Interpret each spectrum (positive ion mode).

Spectrum(Title="F1", Precursor=395.1703, ChargeState="1+", peak_list={395.1686: (1000, "C20H27O8+ (precursor)"), 377.1598: (681, "C20H25O7+ loss of H2O"), 331.1544: (575, "C19H23O5+ loss of CH2O2 + H2O"), 359.1487: (502, "C20H23O6+ loss of 2 H2O"), 313.1436: (462, "C19H21O4+ loss of CH6O4"), 285.1486: (385, "C18H21O3+ loss of C2H6O5"), 349.1651: (314, "C19H25O6+ loss of CH2O2"), 341.1380: (292, "C20H21O5+ loss of 3 H2O"), 271.1327: (286, "C17H19O3+ loss of C3H8O5"), 243.1384: (285, "C16H19O2+ loss of C4H8O6"), 317.1388: (283, "C18H21O5+ loss of C2H6O3"), 303.1594: (262, "C18H23O4+ loss of C2H4O4"), 151.0757: (249, "C9H11O2+"), 289.1441: (244, "C17H21O4+ loss of C3H6O4"), 229.1229: (210, "C15H17O2+ loss of C5H10O6"), 201.1272: (203, "C14H17O+ loss of C6H10O7"), 378.1559: 203, 267.1378: (202, "C18H19O2+ loss of C2H8O6"), 109.0649: (199, "C7H9O+"), 199.1124: (190, "C14H15O+ loss of C6H12O7"), 157.1012: (186, "C12H13+"), 215.1072: (183, "C14H15O2+ loss of C6H12O6"), 161.0962: (182, "C11H13O+"), 299.1281: (180, "C18H19O4+ loss of C2H8O4"), 187.1118: (180, "C13H15O+"), 295.1330: (180, "C19H19O3+ loss of CH8O5"), 225.1282: (177, "C16H17O+ loss of C4H10O7"), 261.1302: 175, 331.1172: (174, "C18H19O6+ loss of C2H8O2"), 183.1169: (173, "C14H15+"), 335.1504: 170, 119.0858: (169, "C9H11+"), 253.1233: (168, "C17H17O2+ loss of C3H10O6"), 257.1543: (162, "C17H21O2+ loss of C3H6O6"), 239.1429: (159, "C17H19O+ loss of C3H8O7"), 211.1121: (159, "C15H15O+ loss of C5H12O7")})
Annotation: The ion is C20H27O8+. Class: Prenol lipids. Elutes at 5.6 min.

Spectrum(Title="F2", Precursor=395.1703, ChargeState="1+", peak_list={395.1708: (1000, "C20H27O8+ (precursor)"), 377.1606: (941, "C20H25O7+ loss of H2O"), 331.1542: (825, "C19H23O5+ loss of CH2O2 + H2O"), 359.1490: (687, "C20H23O6+ loss of 2 H2O"), 313.1436: (658, "C19H21O4+ loss of CH6O4"), 285.1485: (583, "C18H21O3+ loss of C2H6O5"), 271.1331: (497, "C17H19O3+ loss of C3H8O5"), 349.1654: (459, "C19H25O6+ loss of CH2O2"), 317.1394: (387, "C18H21O5+ loss of C2H6O3"), 341.1381: (355, "C20H21O5+ loss of 3 H2O"), 243.1383: (333, "C16H19O2+ loss of C4H8O6"), 289.1437: (332, "C17H21O4+ loss of C3H6O4"), 299.1281: (322, "C18H19O4+ loss of C2H8O4"), 173.0962: (313, "C12H13O+"), 257.1533: (306, "C17H21O2+ loss of C3H6O6"), 303.1598: (304, "C18H23O4+ loss of C2H4O4"), 377.1211: 300, 171.1170: (295, "C13H15+"), 215.1068: (293, "C14H15O2+ loss of C6H12O6"), 267.1378: (291, "C18H19O2+ loss of C2H8O6"), 199.1117: (285, "C14H15O+ loss of C6H12O7"), 225.1279: (284, "C16H17O+ loss of C4H10O7"), 378.1579: 283, 229.1222: (274, "C15H17O2+ loss of C5H10O6"), 109.0650: (274, "C7H9O+"), 183.1167: (260, "C14H15+"), 257.1180: (256, "C16H17O3+ loss of C4H10O5"), 187.1121: (255, "C13H15O+"), 203.1069: (254, "C13H15O2+ loss of C7H12O6"), 287.1638: (253, "C18H23O3+ loss of C2H4O5"), 285.1123: (241, "C17H17O4+ loss of C3H10O4"), 303.1230: (241, "C17H19O5+ loss of C3H8O3"), 253.1241: 239, 295.1326: (237, "C19H19O3+ loss of CH8O5"), 217.1224: (234, "C14H17O2+ loss of C6H10O6"), 119.0856: (231, "C9H11+")})
Annotation: The ion is C20H27O8+. Class: Prenol lipids. Elutes at 5.5 min.

Spectrum(Title="F3", Precursor=412.1969, ChargeState="1+", peak_list={377.1596: (1000, "C20H25O7+ loss of H2O + NH3"), 359.1491: (603, "C20H23O6+ loss of 2 H2O + NH3"), 331.1543: (586, "C19H23O5+ loss of CH7NO3"), 395.1733: 561, 349.1652: (431, "C19H25O6+ loss of CH5NO2"), 313.1434: (389, "C19H21O4+ loss of CH9NO4"), 285.1486: (296, "C18H21O3+ loss of C2H9NO5"), 317.1384: (237, "C18H21O5+ loss of C2H9NO3"), 303.1593: (214, "C18H23O4+ loss of C2H7NO4"), 341.1384: (197, "C20H21O5+ loss of H9NO3"), 377.1215: 188, 299.1280: (187, "C18H19O4+ loss of C2H11NO4"), 271.1330: (164, "C17H19O3+ loss of C3H11NO5"), 243.1383: (157, "C16H19O2+ loss of C4H11NO6"), 395.1313: 152, 335.1489: (145, "C18H23O6+ loss of C2H7NO2"), 331.1174: (141, "C18H19O6+ loss of C2H11NO2"), 359.1863: 138, 349.1276: (136, "C18H21O7+ loss of C2H9NO"), 229.1221: (134, "C15H17O2+ loss of C5H13NO6"), 289.1432: (129, "C17H21O4+ loss of C3H9NO4"), 295.1328: (124, "C19H19O3+ loss of CH11NO5"), 303.1231: (119, "C17H19O5+ loss of C3H11NO3"), 257.1172: 115, 269.1541: (113, "C18H21O2+ loss of C2H9NO6"), 287.1646: (108, "C18H23O3+ loss of C2H7NO5"), 267.1385: (105, "C18H19O2+ loss of C2H11NO6"), 215.1061: (104, "C14H15O2+ loss of C6H15NO6"), 253.1228: (102, "C17H17O2+ loss of C3H13NO6"), 227.1075: 100, 363.1452: (98, "C19H23O7+ loss of CH7NO"), 257.1549: (96, "C17H21O2+ loss of C3H9NO6"), 199.1123: (95, "C14H15O+"), 315.1591: (95, "C19H23O4+ loss of CH7NO4"), 377.1973: 93, 359.1115: 92})
Annotation: C20H30NO8+; most likely C20H26O8 as [M+NH4]+. No structure assigned. Elutes at 5.6 min.

Spectrum(Title="F4", Precursor=349.1648, ChargeState="1+", peak_list={349.1663: (1000, "C19H25O6+ (precursor)"), 331.1548: (705, "C19H23O5+ loss of H2O"), 303.1595: (473, "C18H23O4+ loss of CH2O2"), 285.1486: (453, "C18H21O3+ loss of CH2O2 + H2O"), 313.1439: (376, "C19H21O4+ loss of 2 H2O"), 257.1537: (335, "C17H21O2+ loss of C2H4O4"), 303.1232: (309, "C17H19O5+ loss of C2H6O"), 331.1182: 268, 243.1380: (263, "C16H19O2+ loss of C3H6O4"), 267.1380: (252, "C18H19O2+ loss of CH6O4"), 257.1180: (228, "C16H17O3+ loss of C3H8O3"), 197.1327: (226, "C15H17+ loss of C4H8O6"), 157.1011: (212, "C12H13+ loss of C7H12O6"), 183.1170: (195, "C14H15+ loss of C5H10O6"), 225.1273: (195, "C16H17O+ loss of C3H8O5"), 229.1230: (195, "C15H17O2+ loss of C4H8O4"), 285.1126: (193, "C17H17O4+ loss of C2H8O2"), 171.1169: (188, "C13H15+ loss of C6H10O6"), 173.0960: (184, "C12H13O+ loss of C7H12O5"), 215.1068: (182, "C14H15O2+ loss of C5H10O4"), 271.1328: (182, "C17H19O3+ loss of C2H6O3"), 187.1118: (181, "C13H15O+ loss of C6H10O5"), 211.1118: (172, "C15H15O+ loss of C4H10O5"), 199.1114: (167, "C14H15O+ loss of C5H10O5"), 185.1323: (162, "C14H17+ loss of C5H8O6"), 289.1446: (160, "C17H21O4+ loss of C2H4O2"), 161.0964: (158, "C11H13O+ loss of C8H12O5"), 243.1018: (158, "C15H15O3+ loss of C4H10O3"), 201.0913: (155, "C13H13O2+ loss of C6H12O4"), 239.1441: (153, "C17H19O+ loss of C2H6O5"), 213.1273: (147, "C15H17O+ loss of C4H8O5"), 201.1276: (144, "C14H17O+ loss of C5H8O5"), 119.0856: (143, "C9H11+"), 169.1006: (140, "C13H13+ loss of C6H12O6"), 159.1169: (137, "C12H15+ loss of C7H10O6"), 197.0965: (135, "C14H13O+ loss of C5H12O5")})
Annotation: The ion is C19H25O6+. Elutes at 5.6 min.

Spectrum(Title="F5", Precursor=407.1701, ChargeState="1+", peak_list={407.1694: (1000, "C21H27O8+ (precursor)"), 389.1596: (359, "C21H25O7+ loss of H2O"), 343.1541: (323, "C20H23O5+ loss of CH2O2 + H2O"), 371.1492: (289, "C21H23O6+ loss of 2 H2O"), 325.1438: (247, "C20H21O4+ loss of CH6O4"), 361.1653: (203, "C20H25O6+ loss of CH2O2"), 283.1331: (193, "C18H19O3+ loss of C3H8O5"), 315.1594: (185, "C19H23O4+ loss of C2H4O4"), 297.1485: (177, "C19H21O3+ loss of C2H6O5"), 389.2081: 149, 269.1530: (139, "C18H21O2+ loss of C3H6O6"), 329.1384: (138, "C19H21O5+ loss of C2H6O3"), 241.1226: (132, "C16H17O2+ loss of C5H10O6"), 107.0855: (122, "C8H11+"), 301.1435: (121, "C18H21O4+ loss of C3H6O4"), 255.1387: (120, "C17H19O2+ loss of C4H8O6"), 347.1505: 118, 279.1371: 116, 225.1277: (115, "C16H17O+ loss of C5H10O7"), 265.1218: (114, "C18H17O2+ loss of C3H10O6"), 171.1165: (113, "C13H15+"), 209.1333: (113, "C16H17+ loss of C5H10O8"), 325.1806: 111, 269.1193: 110, 213.1278: (107, "C15H17O+ loss of C6H10O7"), 211.1127: (106, "C15H15O+ loss of C6H12O7"), 343.1911: 104, 345.1702: (100, "C20H25O5+ loss of CH2O3"), 109.0649: (99, "C7H9O+"), 271.1676: 99, 283.1694: (98, "C19H23O2+ loss of C2H4O6"), 183.1167: (97, "C14H15+"), 311.1279: (97, "C19H19O4+ loss of C2H8O4"), 237.1278: (97, "C17H17O+ loss of C4H10O7"), 157.1011: (97, "C12H13+"), 173.0962: (97, "C12H13O+")})
Annotation: The ion is C21H27O8+. Elutes at 5.5 min.

Spectrum(Title="F6", Precursor=351.1441, ChargeState="1+", peak_list={351.1429: (1000, "C18H23O7+ (precursor)"), 333.1330: (519, "C18H21O6+ loss of H2O"), 287.1281: (419, "C17H19O4+ loss of CH2O2 + H2O"), 305.1387: (386, "C17H21O5+ loss of CH2O2"), 333.1711: 326, 259.1332: (274, "C16H19O3+ loss of C2H4O4"), 315.1596: 271, 315.1225: (253, "C18H19O5+ loss of 2 H2O"), 241.1228: (232, "C16H17O2+ loss of C2H6O5"), 287.1641: 228, 201.1122: (221, "C10H17O4+ loss of C8H6O3"), 269.1177: (216, "C17H17O3+ loss of CH6O4"), 245.1168: (204, "C15H17O3+ loss of C3H6O4"), 199.1120: (201, "C14H15O+ loss of C4H8O6"), 157.1012: (191, "C12H13+ loss of C6H10O7"), 269.1537: 187, 217.1222: (183, "C14H17O2+ loss of C4H6O5"), 227.1074: (181, "C15H15O2+ loss of C3H8O5"), 213.1275: (179, "C15H17O+ loss of C3H6O6"), 173.0961: (168, "C12H13O+ loss of C6H10O6"), 171.1169: (168, "C13H15+ loss of C5H8O7"), 203.1070: (159, "C13H15O2+ loss of C5H8O5"), 273.1127: (148, "C16H17O4+ loss of C2H6O3"), 291.1230: (146, "C16H19O5+ loss of C2H4O2"), 243.1378: (145, "C16H19O2+ loss of C2H4O5"), 159.1169: (140, "C12H15+ loss of C6H8O7"), 231.1386: (140, "C15H19O2+ loss of C3H4O5"), 185.1322: (131, "C14H17+ loss of C4H6O7"), 187.1120: (129, "C13H15O+ loss of C5H8O6"), 185.0964: (126, "C13H13O+ loss of C5H10O6"), 175.1117: (122, "C12H15O+ loss of C6H8O6"), 145.1013: (121, "C11H13+"), 227.1429: (121, "C16H19O+ loss of C2H4O6"), 231.1014: (119, "C14H15O3+ loss of C4H8O4"), 305.1747: 118, 334.1676: 118})
Annotation: The ion is C18H23O7+. Elutes at 5.5 min.

Spectrum(Title="F7", Precursor=386.1810, ChargeState="1+", peak_list={351.1438: (1000, "C18H23O7+ loss of H2O + NH3"), 305.1384: (641, "C17H21O5+ loss of CH7NO3"), 333.1331: (548, "C18H21O6+ loss of 2 H2O + NH3"), 369.1535: 489, 323.1489: (446, "C17H23O6+ loss of CH5NO2"), 287.1280: (376, "C17H19O4+ loss of CH9NO4"), 259.1330: (322, "C16H19O3+ loss of C2H9NO5"), 333.1700: 279, 277.1434: (258, "C16H21O4+ loss of C2H7NO4"), 291.1228: (253, "C16H19O5+ loss of C2H9NO3"), 351.1812: 239, 273.1125: (192, "C16H17O4+ loss of C2H11NO4"), 337.1273: 188, 245.1171: (183, "C15H17O3+ loss of C3H11NO5"), 217.1225: (181, "C14H17O2+ loss of C4H11NO6"), 309.1333: (178, "C16H21O6+ loss of C2H7NO2"), 305.1751: 175, 231.1378: (160, "C15H19O2+ loss of C3H9NO6"), 263.1281: (157, "C15H19O4+ loss of C3H9NO4"), 287.1641: 153, 315.1225: (146, "C18H19O5+ loss of H9NO3"), 319.1175: (135, "C17H19O6+ loss of CH9NO2"), 315.1594: 118, 241.1222: (116, "C16H17O2+ loss of C2H11NO6"), 261.1491: (114, "C16H21O3+ loss of C2H7NO5"), 203.1067: (113, "C13H15O2+ loss of C5H13NO6"), 243.1380: (105, "C16H19O2+ loss of C2H9NO6"), 231.1026: 105, 177.0910: (103, "C11H13O2+"), 191.1066: (97, "C12H15O2+ loss of C6H13NO6"), 171.1164: (96, "C13H15+"), 199.1121: (94, "C14H15O+ loss of C4H13NO7"), 205.0860: (93, "C12H13O3+ loss of C6H15NO5"), 289.1433: (92, "C17H21O4+ loss of CH7NO4"), 187.1118: (91, "C13H15O+ loss of C5H13NO7"), 351.1074: 90})
Annotation: C18H28NO8+; most likely C18H24O8 as [M+NH4]+. No structure assigned. Elutes at 5.5 min.

Spectrum(Title="F8", Precursor=381.1546, ChargeState="1+", peak_list={381.1533: (1000, "C19H25O8+ (precursor)"), 363.1437: (834, "C19H23O7+ loss of H2O"), 317.1386: (757, "C18H21O5+ loss of CH2O2 + H2O"), 299.1280: (543, "C18H19O4+ loss of CH6O4"), 345.1332: (532, "C19H21O6+ loss of 2 H2O"), 271.1330: (500, "C17H19O3+ loss of C2H6O5"), 335.1494: (474, "C18H23O6+ loss of CH2O2"), 345.1706: 449, 257.1174: (379, "C16H17O3+ loss of C3H8O5"), 363.1824: 378, 229.1219: (343, "C15H17O2+ loss of C4H8O6"), 299.1637: 335, 317.1748: 315, 243.1382: (310, "C16H19O2+ loss of C3H6O6"), 289.1435: (304, "C17H21O4+ loss of C2H4O4"), 215.1072: (300, "C14H15O2+ loss of C5H10O6"), 303.1230: (298, "C17H19O5+ loss of C2H6O3"), 275.1276: (290, "C16H19O4+ loss of C3H6O4"), 171.1170: (288, "C13H15+"), 187.1117: (288, "C13H15O+ loss of C6H10O7"), 173.0963: (263, "C12H13O+"), 327.1596: 258, 285.1121: (258, "C17H17O4+ loss of C2H8O4"), 273.1493: (255, "C17H21O3+ loss of C2H4O5"), 257.1534: (240, "C17H21O2+ loss of C2H4O6"), 157.1012: (233, "C12H13+"), 159.0809: (225, "C11H11O+"), 145.1013: (213, "C11H13+"), 227.1434: (210, "C16H19O+ loss of C3H6O7"), 327.1227: (210, "C19H19O5+ loss of 3 H2O"), 203.1068: (204, "C13H15O2+ loss of C6H10O6"), 213.1271: (201, "C15H17O+ loss of C4H8O7"), 271.1685: 201, 243.1019: (201, "C15H15O3+ loss of C4H10O5"), 107.0857: (200, "C8H11+"), 255.1379: (200, "C17H19O2+ loss of C2H6O6")})
Annotation: The ion is C19H25O8+. Elutes at 5.5 min.

Spectrum(Title="F9", Precursor=365.1598, ChargeState="1+", peak_list={365.1588: (1000, "C19H25O7+ (precursor)"), 301.1434: (562, "C18H21O4+ loss of CH2O2 + H2O"), 347.1494: (512, "C19H23O6+ loss of H2O"), 329.1382: (418, "C19H21O5+ loss of 2 H2O"), 283.1328: (341, "C18H19O3+ loss of CH6O4"), 319.1547: (325, "C18H23O5+ loss of CH2O2"), 255.1384: (289, "C17H19O2+ loss of C2H6O5"), 241.1227: (278, "C16H17O2+ loss of C3H8O5"), 259.1332: (258, "C16H19O3+ loss of C3H6O4"), 273.1486: (247, "C17H21O3+ loss of C2H4O4"), 287.1281: (205, "C17H19O4+ loss of C2H6O3"), 157.1012: (190, "C12H13+"), 199.1116: (189, "C14H15O+ loss of C5H10O6"), 347.1873: 182, 305.1384: (182, "C17H21O5+ loss of C2H4O2"), 213.1267: (175, "C15H17O+ loss of C4H8O6"), 329.1750: 168, 171.1167: (161, "C13H15+ loss of C6H10O7"), 269.1171: (160, "C17H17O3+ loss of C2H8O4"), 245.1175: (158, "C15H17O3+ loss of C4H8O4"), 159.1171: (155, "C12H15+"), 301.1798: 153, 347.1110: 147, 215.1071: (144, "C14H15O2+ loss of C5H10O5"), 229.1229: (142, "C15H17O2+ loss of C4H8O5"), 145.1013: (142, "C11H13+"), 173.0962: (138, "C12H13O+ loss of C7H12O6"), 119.0857: (138, "C9H11+"), 257.1536: (138, "C17H21O2+ loss of C2H4O5"), 348.1472: 137, 135.0805: (137, "C9H11O+"), 227.1073: (136, "C15H15O2+ loss of C4H10O5"), 203.1064: (135, "C13H15O2+ loss of C6H10O5"), 189.0913: (135, "C12H13O2+ loss of C7H12O5"), 311.1274: (135, "C19H19O4+ loss of 3 H2O"), 319.1172: (134, "C17H19O6+ loss of C2H6O")})
Annotation: The ion is C19H25O7+. Elutes at 5.5 min.

Spectrum(Title="F10", Precursor=337.1650, ChargeState="1+", peak_list={337.1643: (1000, "C18H25O6+ (precursor)"), 319.1547: (822, "C18H23O5+ loss of H2O"), 273.1486: (702, "C17H21O3+ loss of CH2O2 + H2O"), 301.1436: (595, "C18H21O4+ loss of 2 H2O"), 291.1595: (488, "C17H23O4+ loss of CH2O2"), 319.1172: 435, 231.1378: (400, "C15H19O2+ loss of C3H6O4"), 291.1230: (386, "C16H19O5+ loss of C2H6O"), 273.1127: (366, "C16H17O4+ loss of C2H8O2"), 255.1382: (356, "C17H19O2+ loss of CH6O4"), 217.1225: (354, "C14H17O2+ loss of C4H8O4"), 213.1275: (335, "C15H17O+ loss of C3H8O5"), 259.1330: (319, "C16H19O3+ loss of C2H6O3"), 185.1325: (303, "C14H17+ loss of C4H8O6"), 203.1066: (302, "C13H15O2+ loss of C5H10O4"), 245.1539: (296, "C16H21O2+ loss of C2H4O4"), 171.1166: (293, "C13H15+ loss of C5H10O6"), 231.1019: (288, "C14H15O3+ loss of C4H10O3"), 245.1165: 279, 187.1119: (268, "C13H15O+ loss of C5H10O5"), 227.1432: (263, "C16H19O+ loss of C2H6O5"), 159.1170: (253, "C12H15+ loss of C6H10O6"), 157.1015: (249, "C12H13+ loss of C6H12O6"), 199.1116: (245, "C14H15O+ loss of C4H10O5"), 145.1014: (243, "C11H13+ loss of C7H12O6"), 189.0912: (242, "C12H13O2+ loss of C6H12O4"), 175.1120: (238, "C12H15O+ loss of C6H10O5"), 227.1074: (237, "C15H15O2+ loss of C3H10O4"), 173.0960: (229, "C12H13O+ loss of C6H12O5"), 277.1438: (225, "C16H21O4+ loss of C2H4O2"), 119.0856: (213, "C9H11+"), 133.1013: (213, "C10H13+"), 173.1330: (212, "C13H17+ loss of C5H8O6"), 161.0963: (211, "C11H13O+ loss of C7H12O5"), 215.1072: (204, "C14H15O2+ loss of C4H10O4"), 320.1523: 197})
Annotation: The ion is C18H25O6+. Elutes at 5.6 min.

Spectrum(Title="F11", Precursor=222.1604, ChargeState="1+", peak_list={195.1493: (1000, "C11H19N2O+ loss of HCN"), 86.0602: (645, "C4H8NO+ loss of C8H12N2"), 110.0965: (370, "C7H12N+ loss of C5H8N2O"), 156.1021: 109, 138.0914: (101, "C8H12NO+ loss of C4H8N2"), 222.1632: 62, 93.0699: (47, "C7H9+ loss of C5H11N3O"), 83.0857: (41, "C6H11+ loss of C6H9N3O")})
Annotation: C12H20N3O+; most likely C12H19N3O as [M+H]+. No structure assigned. Elutes at 5.6 min.

Spectrum(Title="F12", Precursor=379.1754, ChargeState="1+", peak_list={379.1759: (1000, "C20H27O7+ (precursor)"), 361.1658: (689, "C20H25O6+ loss of H2O"), 343.1545: (538, "C20H23O5+ loss of 2 H2O"), 315.1595: (516, "C19H23O4+ loss of CH2O2 + H2O"), 297.1486: (451, "C19H21O3+ loss of CH6O4"), 361.1272: 401, 315.1229: (380, "C18H19O5+ loss of C2H8O2"), 269.1537: (375, "C18H21O2+ loss of C2H6O5"), 333.1704: (371, "C19H25O5+ loss of CH2O2"), 333.1330: (301, "C18H21O6+ loss of C2H6O"), 255.1382: (294, "C17H19O2+ loss of C3H8O5"), 241.1221: (264, "C16H17O2+ loss of C4H10O5"), 287.1642: (252, "C18H23O3+ loss of C2H4O4"), 269.1180: (251, "C17H17O3+ loss of C3H10O4"), 301.1439: (251, "C18H21O4+ loss of C2H6O3"), 287.1284: (247, "C17H19O4+ loss of C3H8O3"), 273.1476: 243, 227.1074: (227, "C15H15O2+ loss of C5H12O5"), 297.1125: (227, "C18H17O4+ loss of C2H10O3"), 213.1275: (219, "C15H17O+ loss of C5H10O6"), 227.1436: (211, "C16H19O+ loss of C4H8O6"), 325.1441: (204, "C20H21O4+ loss of 3 H2O"), 171.1170: (194, "C13H15+"), 229.1220: (193, "C15H17O2+ loss of C5H10O5"), 157.1014: (191, "C12H13+"), 199.1120: (190, "C14H15O+ loss of C6H12O6"), 173.0960: (188, "C12H13O+"), 159.1172: (187, "C12H15+"), 273.1167: 185, 161.0964: (182, "C11H13O+"), 283.1331: (180, "C18H19O3+ loss of C2H8O4"), 201.0911: (180, "C13H13O2+ loss of C7H14O5"), 259.1323: (180, "C16H19O3+ loss of C4H8O4"), 109.0648: (178, "C7H9O+"), 271.1341: (176, "C17H19O3+ loss of C3H8O4"), 183.1166: (174, "C14H15+ loss of C6H12O7")})
Annotation: C20H27O7+; most likely C20H26O7 as [M+H]+. No structure assigned. Elutes at 5.5 min.

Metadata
Source given for the study: environmental samples
MS platform: Q Exactive
Sample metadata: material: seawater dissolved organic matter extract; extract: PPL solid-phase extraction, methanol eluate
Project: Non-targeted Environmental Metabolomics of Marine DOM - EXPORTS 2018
